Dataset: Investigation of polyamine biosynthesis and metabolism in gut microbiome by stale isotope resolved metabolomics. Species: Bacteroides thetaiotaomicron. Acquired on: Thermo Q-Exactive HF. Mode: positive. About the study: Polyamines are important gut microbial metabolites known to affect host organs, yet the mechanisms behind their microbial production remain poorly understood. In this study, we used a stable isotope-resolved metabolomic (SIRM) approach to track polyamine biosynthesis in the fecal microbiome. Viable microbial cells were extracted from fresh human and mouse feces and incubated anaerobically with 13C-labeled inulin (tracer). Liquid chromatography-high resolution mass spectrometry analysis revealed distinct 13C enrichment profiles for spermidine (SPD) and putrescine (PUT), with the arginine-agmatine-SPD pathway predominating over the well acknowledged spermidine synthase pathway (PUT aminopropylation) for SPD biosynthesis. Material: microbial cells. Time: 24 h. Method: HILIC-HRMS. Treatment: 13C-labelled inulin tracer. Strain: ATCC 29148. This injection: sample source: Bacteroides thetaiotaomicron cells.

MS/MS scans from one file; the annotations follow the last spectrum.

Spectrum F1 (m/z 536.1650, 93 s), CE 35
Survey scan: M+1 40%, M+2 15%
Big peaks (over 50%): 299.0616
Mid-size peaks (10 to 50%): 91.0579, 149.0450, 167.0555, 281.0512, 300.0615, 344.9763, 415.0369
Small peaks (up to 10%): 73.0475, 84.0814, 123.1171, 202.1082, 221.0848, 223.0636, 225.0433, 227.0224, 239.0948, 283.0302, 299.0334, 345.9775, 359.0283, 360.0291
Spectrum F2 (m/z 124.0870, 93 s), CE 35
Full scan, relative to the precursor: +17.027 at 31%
Big peaks (over 50%): 124.0872 [precursor]
Small peaks (up to 10%): 64.9290, 68.0239, 76.9719, 80.0502 [C5H6N+ loss of CH4N2], 81.0453 [C4H5N2+ loss of C2H5N], 83.0609 [C4H7N2+ loss of C2H3N], 89.9137, 96.0812, 107.0606 [C6H7N2+ loss of NH3]
Spectrum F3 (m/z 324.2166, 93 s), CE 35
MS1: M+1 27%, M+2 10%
Big peaks (over 50%): 123.1169 [C9H15+], 149.0235 [C8H5O3+ loss of C10H25NO], 202.1073 [C9H16NO4+ loss of C9H14]
Mid-size peaks (10 to 50%): 65.0874, 81.0704 [C6H9+], 84.0812 [C5H10N+], 95.0861 [C7H11+], 99.0445 [C5H7O2+], 102.0917 [C5H12NO+], 130.1586 [C8H20N+ loss of C10H10O4], 143.0942, 145.0494 [C6H9O4+ loss of C12H21N], 161.1407, 184.1340 [C10H18NO2+ loss of C8H12O2], 185.8134, 193.1387, 238.7353, 304.8770
Spectrum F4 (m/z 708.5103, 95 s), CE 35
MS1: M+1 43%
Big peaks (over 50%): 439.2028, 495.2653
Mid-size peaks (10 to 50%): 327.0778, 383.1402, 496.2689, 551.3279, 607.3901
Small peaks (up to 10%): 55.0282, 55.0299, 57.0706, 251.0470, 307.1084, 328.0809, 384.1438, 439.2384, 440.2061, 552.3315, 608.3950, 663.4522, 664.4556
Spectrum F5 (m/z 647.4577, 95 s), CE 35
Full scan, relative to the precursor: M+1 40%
Big peaks (over 50%): 57.0706 [C4H9+], 147.1168 [C11H15+], 235.0517 [C12H12O3P+], 291.1143 [C16H20O3P+], 347.1766, 441.2911, 647.4577 [precursor]
Mid-size peaks (10 to 50%): 189.1640 [C14H21+], 385.2287
Small peaks (up to 10%): 91.0547 [C7H7+], 133.1012 [C10H13+], 148.1202, 161.1321 [C12H17+], 204.2138, 292.1179, 304.8658, 329.1666, 348.1800, 403.2394 [C24H36O3P+], 423.2067, 442.2950, 591.3951

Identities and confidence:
F1 (536.1650): No annotation.
F2 (124.0870): Ion formula C6H10N3+; adduct and structure open.
F3 (324.2166): Ion formula probably C18H30NO4+.
F4 (708.5103): Unassigned.
F5 (647.4577): Likely formula C42H63O3P ([M+H]+, ion C42H64O3P+). Likely class: Benzene and substituted derivatives.
Ranked candidates for C42H63O3P [M+H]+: Irgafos 168, CC(C)(C)c1ccc(OP(Oc2ccc(C(C)(C)C)cc2C(C)(C)C)Oc2ccc(C(C)(C)C)cc2C(C)(C)C)c(C(C)(C)C)c1 30%; tris(3,5-ditert-butylphenyl) phosphite, CC(C)(C)c1cc(OP(Oc2cc(C(C)(C)C)cc(C(C)(C)C)c2)Oc2cc(C(C)(C)C)cc(C(C)(C)C)c2)cc(C(C)(C)C)c1 7%; other 63%
